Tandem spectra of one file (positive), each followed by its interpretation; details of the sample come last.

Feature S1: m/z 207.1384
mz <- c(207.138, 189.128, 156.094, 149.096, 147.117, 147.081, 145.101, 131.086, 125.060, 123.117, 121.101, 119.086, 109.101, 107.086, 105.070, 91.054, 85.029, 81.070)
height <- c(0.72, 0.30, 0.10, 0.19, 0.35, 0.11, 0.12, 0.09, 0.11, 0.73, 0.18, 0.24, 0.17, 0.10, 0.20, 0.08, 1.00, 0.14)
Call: The ion is C13H19O2+. Confidence 1.00. Elutes at 8.8 min.
Peaks:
81.070 = C6H9+
85.029 = C4H5O2+
91.054 = C7H7+
105.070 = C8H9+
107.086 = C8H11+
109.101 = C8H13+ (C5H6O2 lost)
119.086 = C9H11+ (C4H8O2 lost)
121.101 = C9H13+ (C4H6O2 lost)
123.117 = C9H15+ (C4H4O2 lost)
125.060 = C7H9O2+ (C6H10 lost)
131.086 = C10H11+ (C3H8O2 lost)
145.101 = C11H13+ (C2H6O2 lost)
147.081 = C10H11O+ (C3H8O lost)
147.117 = C11H15+ (C2H4O2 lost)
149.096 = C10H13O+ (C3H6O lost)
156.094 = C12H12+•
189.128 = C13H17O+ (H2O lost)
207.138 = precursor

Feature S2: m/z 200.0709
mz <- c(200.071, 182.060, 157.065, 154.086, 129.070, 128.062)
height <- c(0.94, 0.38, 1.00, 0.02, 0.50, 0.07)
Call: The ion is C12H10NO2+. Confidence 1.00. Elutes at 8.9 min.
Peaks:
129.070 = C10H9+ (C2HNO2 lost)
157.065 = C11H9O+ (HNCO lost)
182.060 = C12H8NO+ (H2O lost)
200.071 = precursor

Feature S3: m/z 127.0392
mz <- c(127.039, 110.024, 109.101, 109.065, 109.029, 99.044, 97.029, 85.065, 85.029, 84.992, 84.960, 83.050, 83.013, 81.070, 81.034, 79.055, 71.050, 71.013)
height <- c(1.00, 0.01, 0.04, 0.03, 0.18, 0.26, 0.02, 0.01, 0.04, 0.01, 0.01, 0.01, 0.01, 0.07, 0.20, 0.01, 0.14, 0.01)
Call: The ion is C6H7O3+. Confidence 1.00. Elutes at 8.9 min.
Peaks:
71.050 = C4H7O+ (C2O2 lost)
81.034 = C5H5O+ (CH2O2 lost)
83.013 = C4H3O2+ (C2H4O lost)
84.992 = C3HO3+ (C3H6 lost)
85.029 = C4H5O2+ (C2H2O lost)
97.029 = C5H5O2+ (CH2O lost)
99.044 = C5H7O2+ (CO lost)
109.029 = C6H5O2+ (H2O lost)
127.039 = precursor

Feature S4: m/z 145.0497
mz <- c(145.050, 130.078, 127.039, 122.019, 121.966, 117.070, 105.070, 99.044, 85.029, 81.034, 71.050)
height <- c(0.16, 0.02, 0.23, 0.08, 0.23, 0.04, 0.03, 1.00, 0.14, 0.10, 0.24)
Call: The ion is C6H9O4+. Confidence 1.00. Elutes at 8.9 min.
Peaks:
71.050 = C4H7O+ (C2H2O3 lost)
81.034 = C5H5O+ (CH2O2 + H2O lost)
85.029 = C4H5O2+ (C2H4O2 lost)
99.044 = C5H7O2+ (CH2O2 lost)
127.039 = C6H7O3+ (H2O lost)
145.050 = precursor

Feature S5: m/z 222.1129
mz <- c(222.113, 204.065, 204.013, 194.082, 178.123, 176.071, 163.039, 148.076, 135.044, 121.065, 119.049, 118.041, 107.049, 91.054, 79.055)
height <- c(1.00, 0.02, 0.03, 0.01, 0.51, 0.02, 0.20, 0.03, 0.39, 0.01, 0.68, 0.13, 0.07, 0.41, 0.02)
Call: The ion is C12H16NO3+. Confidence 1.00. Elutes at 9.0 min.
Peaks:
91.054 = C7H7+
107.049 = C7H7O+
118.041 = C8H6O+•
119.049 = C8H7O+
135.044 = C8H7O2+ (C4H9NO lost)
163.039 = C9H7O3+ (C3H9N lost)
178.123 = C11H16NO+ (CO2 lost)
222.113 = precursor

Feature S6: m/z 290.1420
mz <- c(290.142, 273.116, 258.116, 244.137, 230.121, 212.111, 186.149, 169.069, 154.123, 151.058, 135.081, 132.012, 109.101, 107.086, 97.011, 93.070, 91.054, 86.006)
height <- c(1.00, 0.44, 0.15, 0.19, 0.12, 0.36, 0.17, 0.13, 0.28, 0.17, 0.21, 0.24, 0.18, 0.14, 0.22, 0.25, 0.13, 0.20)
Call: Ion C13H24NO4S+, likely [M+H]+ of C13H23NO4S; structure open. Class: Carboxylic acids and derivatives. Confidence 0.98. Elutes at 9.0 min.
Possible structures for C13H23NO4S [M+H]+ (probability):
COC(=O)CCCCCCCC1NC(C(=O)O)CS1 (in silico) 19%
other 81%
Peaks:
86.006 = C3H4NS+
91.054 = C7H7+
93.070 = C7H9+
97.011 = C5H5S+
107.086 = C8H11+
109.101 = C8H13+
132.012 = C4H6NO2S+
135.081 = C9H11O+
151.058 = C9H11S+
154.123 = C9H16NO+
169.069 = C9H13OS+
186.149 = C10H20NO2+
212.111 = C11H18NOS+ (C2H6O3 lost)
230.121 = C11H20NO2S+ (C2H4O2 lost)
244.137 = C12H22NO2S+ (CH2O2 lost)
258.116 = C12H20NO3S+ (CH4O lost)
273.116 = C13H21O4S+ (NH3 lost)
290.142 = precursor

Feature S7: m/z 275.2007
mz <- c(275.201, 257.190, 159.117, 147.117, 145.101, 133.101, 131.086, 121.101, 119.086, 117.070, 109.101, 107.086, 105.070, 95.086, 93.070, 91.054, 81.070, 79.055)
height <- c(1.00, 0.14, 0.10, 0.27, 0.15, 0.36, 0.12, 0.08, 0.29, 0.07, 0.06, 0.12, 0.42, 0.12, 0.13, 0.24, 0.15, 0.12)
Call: The ion is C18H27O2+. Confidence 1.00. Elutes at 9.0 min.
Peaks:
79.055 = C6H7+
81.070 = C6H9+
91.054 = C7H7+
93.070 = C7H9+
95.086 = C7H11+
105.070 = C8H9+
107.086 = C8H11+
109.101 = C8H13+
117.070 = C9H9+
119.086 = C9H11+
121.101 = C9H13+
131.086 = C10H11+
133.101 = C10H13+
145.101 = C11H13+
147.117 = C11H15+
159.117 = C12H15+
257.190 = C18H25O+ (H2O lost)
275.201 = precursor

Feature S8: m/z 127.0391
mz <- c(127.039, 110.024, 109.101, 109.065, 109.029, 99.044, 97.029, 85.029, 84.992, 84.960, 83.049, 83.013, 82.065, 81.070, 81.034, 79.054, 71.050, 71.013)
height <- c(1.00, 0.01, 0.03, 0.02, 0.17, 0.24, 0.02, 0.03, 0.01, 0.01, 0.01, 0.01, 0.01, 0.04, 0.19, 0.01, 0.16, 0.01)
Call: The ion is C6H7O3+. Confidence 1.00. Elutes at 9.0 min.
Peaks:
71.050 = C4H7O+ (C2O2 lost)
81.034 = C5H5O+ (CH2O2 lost)
83.013 = C4H3O2+ (C2H4O lost)
83.049 = C5H7O+ (CO2 lost)
84.992 = C3HO3+ (C3H6 lost)
85.029 = C4H5O2+ (C2H2O lost)
97.029 = C5H5O2+ (CH2O lost)
99.044 = C5H7O2+ (CO lost)
109.029 = C6H5O2+ (H2O lost)
127.039 = precursor

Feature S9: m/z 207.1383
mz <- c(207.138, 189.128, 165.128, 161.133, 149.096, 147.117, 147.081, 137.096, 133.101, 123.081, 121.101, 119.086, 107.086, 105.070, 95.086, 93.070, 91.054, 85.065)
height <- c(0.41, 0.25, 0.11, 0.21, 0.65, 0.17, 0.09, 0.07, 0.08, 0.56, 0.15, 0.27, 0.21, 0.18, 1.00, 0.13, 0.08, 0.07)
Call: The ion is C13H19O2+. Possibly formed in the source. Confidence 1.00. Elutes at 9.0 min.
Peaks:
85.065 = C5H9O+
91.054 = C7H7+
93.070 = C7H9+
95.086 = C7H11+
105.070 = C8H9+
107.086 = C8H11+
119.086 = C9H11+ (C4H8O2 lost)
121.101 = C9H13+ (C4H6O2 lost)
123.081 = C8H11O+ (C5H8O lost)
133.101 = C10H13+ (C3H6O2 lost)
137.096 = C9H13O+ (C4H6O lost)
147.081 = C10H11O+ (C3H8O lost)
147.117 = C11H15+ (C2H4O2 lost)
149.096 = C10H13O+ (C3H6O lost)
161.133 = C12H17+ (CH2O2 lost)
165.128 = C11H17O+ (C2H2O lost)
189.128 = C13H17O+ (H2O lost)
207.138 = precursor

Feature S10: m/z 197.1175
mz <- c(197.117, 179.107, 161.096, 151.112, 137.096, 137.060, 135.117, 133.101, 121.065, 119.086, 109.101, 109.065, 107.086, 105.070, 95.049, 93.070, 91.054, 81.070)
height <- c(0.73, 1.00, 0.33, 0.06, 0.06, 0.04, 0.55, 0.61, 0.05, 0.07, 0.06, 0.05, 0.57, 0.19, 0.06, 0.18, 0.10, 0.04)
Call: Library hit: Loliolide; C11H16O3; [M+H]+; CC1(C)CC(O)CC2(C)OC(=O)C=C12. A positional isomer or stereoisomer could give the same spectrum. Elutes at 9.1 min.
Peaks:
81.070 = C6H9+
91.054 = C7H7+
93.070 = C7H9+
95.049 = C6H7O+
105.070 = C8H9+ (C3H8O3 lost)
107.086 = C8H11+ (C3H6O3 lost)
109.065 = C7H9O+ (C4H8O2 lost)
109.101 = C8H13+ (C3H4O3 lost)
119.086 = C9H11+ (C2H6O3 lost)
121.065 = C8H9O+ (C3H8O2 lost)
133.101 = C10H13+ (CH2O2 + H2O lost)
135.117 = C10H15+ (CH2O3 lost)
137.060 = C8H9O2+ (C3H8O lost)
137.096 = C9H13O+ (C2H4O2 lost)
151.112 = C10H15O+ (CH2O2 lost)
161.096 = C11H13O+ (2 H2O lost)
179.107 = C11H15O2+ (H2O lost)
197.117 = precursor

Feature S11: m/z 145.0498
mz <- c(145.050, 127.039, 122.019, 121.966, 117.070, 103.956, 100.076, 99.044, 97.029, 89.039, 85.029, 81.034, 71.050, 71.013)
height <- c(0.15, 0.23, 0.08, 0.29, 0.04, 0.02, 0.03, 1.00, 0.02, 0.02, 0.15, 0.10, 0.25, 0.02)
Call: The ion is C6H9O4+. Confidence 1.00. Elutes at 9.1 min.
Peaks:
71.050 = C4H7O+ (C2H2O3 lost)
81.034 = C5H5O+ (CH2O2 + H2O lost)
85.029 = C4H5O2+ (C2H4O2 lost)
99.044 = C5H7O2+ (CH2O2 lost)
127.039 = C6H7O3+ (H2O lost)
145.050 = precursor

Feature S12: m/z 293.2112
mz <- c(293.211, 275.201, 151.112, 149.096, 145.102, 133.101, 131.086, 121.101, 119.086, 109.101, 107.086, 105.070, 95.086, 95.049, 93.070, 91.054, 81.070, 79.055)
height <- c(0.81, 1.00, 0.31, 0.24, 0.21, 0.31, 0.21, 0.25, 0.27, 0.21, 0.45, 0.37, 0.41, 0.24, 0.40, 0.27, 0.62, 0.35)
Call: The ion is C18H29O3+. Class: Fatty Acyls. Confidence 1.00. Elutes at 9.1 min.
Peaks:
79.055 = C6H7+
81.070 = C6H9+
91.054 = C7H7+
93.070 = C7H9+
95.049 = C6H7O+
95.086 = C7H11+
105.070 = C8H9+
107.086 = C8H11+
109.101 = C8H13+
119.086 = C9H11+
121.101 = C9H13+
131.086 = C10H11+
133.101 = C10H13+
145.102 = C11H13+
149.096 = C10H13O+
151.112 = C10H15O+
275.201 = C18H27O2+ (H2O lost)
293.211 = precursor

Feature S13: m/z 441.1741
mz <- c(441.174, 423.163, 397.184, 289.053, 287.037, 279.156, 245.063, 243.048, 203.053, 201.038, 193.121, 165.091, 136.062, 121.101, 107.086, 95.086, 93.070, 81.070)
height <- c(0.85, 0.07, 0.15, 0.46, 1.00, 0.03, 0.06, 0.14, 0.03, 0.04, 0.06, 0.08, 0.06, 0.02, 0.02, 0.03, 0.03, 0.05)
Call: Ion C19H30NaO10+, likely [M+Na]+ of C19H30O10; structure open. Confidence 0.97. Elutes at 9.1 min.
Peaks:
81.070 = C6H9+
165.091 = C10H13O2+
193.121 = C10H18NaO2+
243.048 = C8H12NaO7+
245.063 = C8H14NaO7+
287.037 = C9H12NaO9+
289.053 = C9H14NaO9+
397.184 = C18H30NaO8+ (CO2 lost)
423.163 = C19H28NaO9+ (H2O lost)
441.174 = precursor

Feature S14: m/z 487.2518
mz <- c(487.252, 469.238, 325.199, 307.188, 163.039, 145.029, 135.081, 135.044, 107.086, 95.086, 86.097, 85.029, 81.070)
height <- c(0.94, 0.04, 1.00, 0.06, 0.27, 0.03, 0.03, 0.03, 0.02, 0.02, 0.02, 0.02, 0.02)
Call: Ion C22H40NaO10+, likely [M+Na]+ of C22H40O10; structure open. Confidence 0.96. Elutes at 9.2 min.
Peaks:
163.039 = C9H7O3+
307.188 = C16H28NaO4+
325.199 = C16H30NaO5+
487.252 = precursor

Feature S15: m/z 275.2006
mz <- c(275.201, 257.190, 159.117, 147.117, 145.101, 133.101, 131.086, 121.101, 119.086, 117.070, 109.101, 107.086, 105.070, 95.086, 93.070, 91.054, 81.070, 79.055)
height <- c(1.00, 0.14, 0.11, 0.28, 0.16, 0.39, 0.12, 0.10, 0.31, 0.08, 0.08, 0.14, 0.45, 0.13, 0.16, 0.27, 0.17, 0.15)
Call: The ion is C18H27O2+. Class: Fatty Acyls. Confidence 1.00. Elutes at 9.2 min.
Peaks:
79.055 = C6H7+
81.070 = C6H9+
91.054 = C7H7+
93.070 = C7H9+
95.086 = C7H11+
105.070 = C8H9+
107.086 = C8H11+
109.101 = C8H13+
117.070 = C9H9+
119.086 = C9H11+
121.101 = C9H13+
131.086 = C10H11+
133.101 = C10H13+
145.101 = C11H13+
147.117 = C11H15+
159.117 = C12H15+
257.190 = C18H25O+ (H2O lost)
275.201 = precursor

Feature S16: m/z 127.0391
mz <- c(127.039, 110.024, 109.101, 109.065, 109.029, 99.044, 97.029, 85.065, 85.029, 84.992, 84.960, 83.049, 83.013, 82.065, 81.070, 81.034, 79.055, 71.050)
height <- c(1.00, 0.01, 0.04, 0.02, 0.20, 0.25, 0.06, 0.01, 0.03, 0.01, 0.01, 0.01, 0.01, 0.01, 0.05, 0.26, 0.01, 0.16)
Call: The ion is C6H7O3+. Confidence 1.00. Elutes at 9.2 min.
Peaks:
71.050 = C4H7O+ (C2O2 lost)
81.034 = C5H5O+ (CH2O2 lost)
83.013 = C4H3O2+ (C2H4O lost)
83.049 = C5H7O+ (CO2 lost)
84.992 = C3HO3+ (C3H6 lost)
85.029 = C4H5O2+ (C2H2O lost)
97.029 = C5H5O2+ (CH2O lost)
99.044 = C5H7O2+ (CO lost)
109.029 = C6H5O2+ (H2O lost)
127.039 = precursor

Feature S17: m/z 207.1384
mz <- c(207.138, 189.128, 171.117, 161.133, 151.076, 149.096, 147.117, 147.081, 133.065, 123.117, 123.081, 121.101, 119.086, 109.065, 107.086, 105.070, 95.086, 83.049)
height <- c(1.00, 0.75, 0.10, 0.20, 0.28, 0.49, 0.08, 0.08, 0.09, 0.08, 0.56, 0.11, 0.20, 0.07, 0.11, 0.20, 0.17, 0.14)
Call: The ion is C13H19O2+. Possibly formed in the source. Confidence 1.00. Elutes at 9.2 min.
Peaks:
83.049 = C5H7O+
95.086 = C7H11+
105.070 = C8H9+
107.086 = C8H11+
109.065 = C7H9O+ (C6H10O lost)
119.086 = C9H11+ (C4H8O2 lost)
121.101 = C9H13+ (C4H6O2 lost)
123.081 = C8H11O+ (C5H8O lost)
123.117 = C9H15+ (C4H4O2 lost)
133.065 = C9H9O+ (C4H10O lost)
147.081 = C10H11O+ (C3H8O lost)
147.117 = C11H15+ (C2H4O2 lost)
149.096 = C10H13O+ (C3H6O lost)
151.076 = C9H11O2+ (C4H8 lost)
161.133 = C12H17+ (CH2O2 lost)
171.117 = C13H15+ (2 H2O lost)
189.128 = C13H17O+ (H2O lost)
207.138 = precursor

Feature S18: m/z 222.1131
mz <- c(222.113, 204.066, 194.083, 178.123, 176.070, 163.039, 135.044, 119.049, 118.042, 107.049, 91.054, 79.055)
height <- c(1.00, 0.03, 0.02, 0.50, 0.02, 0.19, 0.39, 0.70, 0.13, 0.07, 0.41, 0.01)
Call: The ion is C12H16NO3+. Confidence 1.00. Elutes at 9.2 min.
Peaks:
91.054 = C7H7+
107.049 = C7H7O+
118.042 = C8H6O+•
119.049 = C8H7O+
135.044 = C8H7O2+ (C4H9NO lost)
163.039 = C9H7O3+ (C3H9N lost)
178.123 = C11H16NO+ (CO2 lost)
222.113 = precursor

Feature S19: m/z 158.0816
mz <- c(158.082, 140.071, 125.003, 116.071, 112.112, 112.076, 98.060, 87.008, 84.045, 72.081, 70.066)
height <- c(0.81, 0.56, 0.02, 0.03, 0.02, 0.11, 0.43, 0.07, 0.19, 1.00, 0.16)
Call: The ion is C7H12NO3+. Confidence 0.98. Elutes at 9.2 min.
Peaks:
70.066 = C4H8N+ (C3H4O3 lost)
72.081 = C4H10N+ (C3H2O3 lost)
84.045 = C4H6NO+ (C3H6O2 lost)
87.008 = C3H3O3+ (C4H9N lost)
98.060 = C5H8NO+ (C2H4O2 lost)
112.076 = C6H10NO+ (CH2O2 lost)
140.071 = C7H10NO2+ (H2O lost)
158.082 = precursor

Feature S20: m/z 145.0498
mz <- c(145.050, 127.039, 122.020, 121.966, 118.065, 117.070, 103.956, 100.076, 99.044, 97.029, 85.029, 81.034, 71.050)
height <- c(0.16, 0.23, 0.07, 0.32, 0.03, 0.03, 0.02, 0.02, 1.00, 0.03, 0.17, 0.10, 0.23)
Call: The ion is C6H9O4+. Confidence 1.00. Elutes at 9.2 min.
Peaks:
71.050 = C4H7O+ (C2H2O3 lost)
81.034 = C5H5O+ (CH2O2 + H2O lost)
85.029 = C4H5O2+ (C2H4O2 lost)
99.044 = C5H7O2+ (CH2O2 lost)
127.039 = C6H7O3+ (H2O lost)
145.050 = precursor

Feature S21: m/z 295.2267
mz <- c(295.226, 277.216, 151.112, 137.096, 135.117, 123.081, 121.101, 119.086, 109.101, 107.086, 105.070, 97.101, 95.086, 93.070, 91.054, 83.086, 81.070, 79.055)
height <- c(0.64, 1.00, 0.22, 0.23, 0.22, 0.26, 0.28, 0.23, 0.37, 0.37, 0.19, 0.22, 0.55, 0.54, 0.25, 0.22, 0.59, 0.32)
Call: The ion is C18H31O3+. Confidence 1.00. Elutes at 9.2 min.
Peaks:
79.055 = C6H7+
81.070 = C6H9+
83.086 = C6H11+
91.054 = C7H7+
93.070 = C7H9+
95.086 = C7H11+
97.101 = C7H13+
105.070 = C8H9+
107.086 = C8H11+
109.101 = C8H13+
119.086 = C9H11+
121.101 = C9H13+
123.081 = C8H11O+
135.117 = C10H15+
137.096 = C9H13O+
151.112 = C10H15O+
277.216 = C18H29O2+ (H2O lost)
295.226 = precursor

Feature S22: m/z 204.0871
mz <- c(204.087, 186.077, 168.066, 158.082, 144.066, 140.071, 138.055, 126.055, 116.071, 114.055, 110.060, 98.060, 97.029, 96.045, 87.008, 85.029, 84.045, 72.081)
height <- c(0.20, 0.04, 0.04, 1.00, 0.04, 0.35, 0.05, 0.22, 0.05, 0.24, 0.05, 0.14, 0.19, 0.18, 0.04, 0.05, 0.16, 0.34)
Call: Ion C8H14NO5+, likely [M+H]+ of C8H13NO5; structure open. Confidence 0.94. Elutes at 9.3 min.
Peaks:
72.081 = C4H10N+
84.045 = C4H6NO+
85.029 = C4H5O2+
96.045 = C5H6NO+
97.029 = C5H5O2+
98.060 = C5H8NO+
110.060 = C6H8NO+ (C2H6O4 lost)
114.055 = C5H8NO2+ (C3H6O3 lost)
116.071 = C5H10NO2+ (C3H4O3 lost)
126.055 = C6H8NO2+ (C2H6O3 lost)
138.055 = C7H8NO2+ (CH6O3 lost)
140.071 = C7H10NO2+ (CH2O2 + H2O lost)
158.082 = C7H12NO3+ (CH2O2 lost)
168.066 = C8H10NO3+ (2 H2O lost)
204.087 = precursor

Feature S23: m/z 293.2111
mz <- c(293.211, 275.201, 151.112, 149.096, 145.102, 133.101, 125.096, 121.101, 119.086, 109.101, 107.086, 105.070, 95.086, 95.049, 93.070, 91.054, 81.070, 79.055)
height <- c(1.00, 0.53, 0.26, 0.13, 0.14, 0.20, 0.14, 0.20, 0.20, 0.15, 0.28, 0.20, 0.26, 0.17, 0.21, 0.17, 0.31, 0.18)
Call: The ion is C18H29O3+. Confidence 1.00. Elutes at 9.3 min.
Peaks:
79.055 = C6H7+
81.070 = C6H9+
91.054 = C7H7+
93.070 = C7H9+
95.049 = C6H7O+
95.086 = C7H11+
105.070 = C8H9+
107.086 = C8H11+
109.101 = C8H13+
119.086 = C9H11+
121.101 = C9H13+
125.096 = C8H13O+
133.101 = C10H13+
145.102 = C11H13+
149.096 = C10H13O+
151.112 = C10H15O+
275.201 = C18H27O2+ (H2O lost)
293.211 = precursor

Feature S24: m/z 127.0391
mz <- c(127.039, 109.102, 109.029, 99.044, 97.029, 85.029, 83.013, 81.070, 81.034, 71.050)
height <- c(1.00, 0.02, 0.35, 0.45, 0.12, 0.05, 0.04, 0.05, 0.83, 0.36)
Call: The ion is C6H7O3+. Possibly formed in the source. Confidence 1.00. Elutes at 9.3 min.
Peaks:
71.050 = C4H7O+ (C2O2 lost)
81.034 = C5H5O+ (CH2O2 lost)
83.013 = C4H3O2+ (C2H4O lost)
85.029 = C4H5O2+ (C2H2O lost)
97.029 = C5H5O2+ (CH2O lost)
99.044 = C5H7O2+ (CO lost)
109.029 = C6H5O2+ (H2O lost)
127.039 = precursor

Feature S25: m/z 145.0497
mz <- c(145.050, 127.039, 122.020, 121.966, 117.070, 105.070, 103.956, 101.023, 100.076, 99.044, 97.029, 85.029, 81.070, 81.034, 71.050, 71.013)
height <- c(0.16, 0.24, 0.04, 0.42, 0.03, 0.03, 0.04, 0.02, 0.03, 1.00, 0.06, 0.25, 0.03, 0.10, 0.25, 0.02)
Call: The ion is C6H9O4+. Confidence 1.00. Elutes at 9.4 min.
Peaks:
71.050 = C4H7O+ (C2H2O3 lost)
81.034 = C5H5O+ (CH2O2 + H2O lost)
85.029 = C4H5O2+ (C2H4O2 lost)
97.029 = C5H5O2+ (CH4O2 lost)
99.044 = C5H7O2+ (CH2O2 lost)
127.039 = C6H7O3+ (H2O lost)
145.050 = precursor

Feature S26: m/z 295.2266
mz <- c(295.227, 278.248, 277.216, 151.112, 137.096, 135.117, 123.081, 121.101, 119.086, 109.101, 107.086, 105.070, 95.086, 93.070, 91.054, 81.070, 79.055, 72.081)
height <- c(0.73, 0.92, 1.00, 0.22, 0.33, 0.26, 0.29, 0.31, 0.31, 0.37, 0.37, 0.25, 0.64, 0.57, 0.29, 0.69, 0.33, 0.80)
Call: The ion is C18H31O3+. Confidence 1.00. Elutes at 9.4 min.
Peaks:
79.055 = C6H7+
81.070 = C6H9+
91.054 = C7H7+
93.070 = C7H9+
95.086 = C7H11+
105.070 = C8H9+
107.086 = C8H11+
109.101 = C8H13+
119.086 = C9H11+
121.101 = C9H13+
123.081 = C8H11O+
135.117 = C10H15+
137.096 = C9H13O+
151.112 = C10H15O+
277.216 = C18H29O2+ (H2O lost)
295.227 = precursor

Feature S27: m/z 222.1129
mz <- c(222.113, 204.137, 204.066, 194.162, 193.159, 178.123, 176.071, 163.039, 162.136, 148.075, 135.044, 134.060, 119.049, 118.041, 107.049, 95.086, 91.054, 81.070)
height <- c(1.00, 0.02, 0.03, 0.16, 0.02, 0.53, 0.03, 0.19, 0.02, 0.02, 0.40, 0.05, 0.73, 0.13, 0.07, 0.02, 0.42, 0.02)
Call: The ion is C12H16NO3+. Confidence 1.00. Elutes at 9.5 min.
Peaks:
91.054 = C7H7+
107.049 = C7H7O+
118.041 = C8H6O+•
119.049 = C8H7O+
134.060 = C8H8NO+ (C4H8O2 lost)
135.044 = C8H7O2+ (C4H9NO lost)
163.039 = C9H7O3+ (C3H9N lost)
176.071 = C10H10NO2+ (C2H6O lost)
178.123 = C11H16NO+ (CO2 lost)
222.113 = precursor

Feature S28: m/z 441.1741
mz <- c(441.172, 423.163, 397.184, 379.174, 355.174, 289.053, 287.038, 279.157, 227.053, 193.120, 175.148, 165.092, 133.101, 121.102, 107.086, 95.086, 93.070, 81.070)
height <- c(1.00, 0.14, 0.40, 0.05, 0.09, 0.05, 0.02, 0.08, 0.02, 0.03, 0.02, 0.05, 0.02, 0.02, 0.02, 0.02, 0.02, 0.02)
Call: Ion C19H30NaO10+, likely [M+Na]+ of C19H30O10; structure open. Confidence 0.96. Elutes at 9.5 min.
Possible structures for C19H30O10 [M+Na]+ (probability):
CC(C)C1=CC(OC2OC(COC(=O)CC(=O)O)C(O)C(O)C2O)C(C)(O)CC1 12%
C=CC(C)(O)CCC=C(C)COC1OC(COC(=O)CC(=O)O)C(O)C(O)C1O (in silico) 8%
other 80%
Peaks:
81.070 = C6H9+
93.070 = C7H9+
95.086 = C7H11+
107.086 = C8H11+
121.102 = C9H13+
165.092 = C10H13O2+
193.120 = C10H18NaO2+
227.053 = C8H12NaO6+
279.157 = C14H24NaO4+
287.038 = C9H12NaO9+
289.053 = C9H14NaO9+
355.174 = C16H28NaO7+ (C3H2O3 lost)
379.174 = C18H28NaO7+ (CH2O3 lost)
397.184 = C18H30NaO8+ (CO2 lost)
423.163 = C19H28NaO9+ (H2O lost)
441.172 = precursor

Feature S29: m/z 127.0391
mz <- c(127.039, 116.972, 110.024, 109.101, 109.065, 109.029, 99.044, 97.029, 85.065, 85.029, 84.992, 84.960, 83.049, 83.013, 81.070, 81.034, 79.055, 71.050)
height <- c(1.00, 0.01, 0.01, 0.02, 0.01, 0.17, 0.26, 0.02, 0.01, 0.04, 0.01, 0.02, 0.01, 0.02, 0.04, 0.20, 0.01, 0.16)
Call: The ion is C6H7O3+. Confidence 1.00. Elutes at 9.5 min.
Peaks:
71.050 = C4H7O+ (C2O2 lost)
81.034 = C5H5O+ (CH2O2 lost)
83.013 = C4H3O2+ (C2H4O lost)
83.049 = C5H7O+ (CO2 lost)
84.992 = C3HO3+ (C3H6 lost)
85.029 = C4H5O2+ (C2H2O lost)
97.029 = C5H5O2+ (CH2O lost)
99.044 = C5H7O2+ (CO lost)
109.029 = C6H5O2+ (H2O lost)
127.039 = precursor

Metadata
Organism: Solanum lycopersicum
Acquired on: Q Exactive
Method: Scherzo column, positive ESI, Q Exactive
Extract: methanol-water (1:1)
Material: Endocarp
Title: Tomato Endophyte Positive Mode
Keywords: Tomato, Endophyte
Accession: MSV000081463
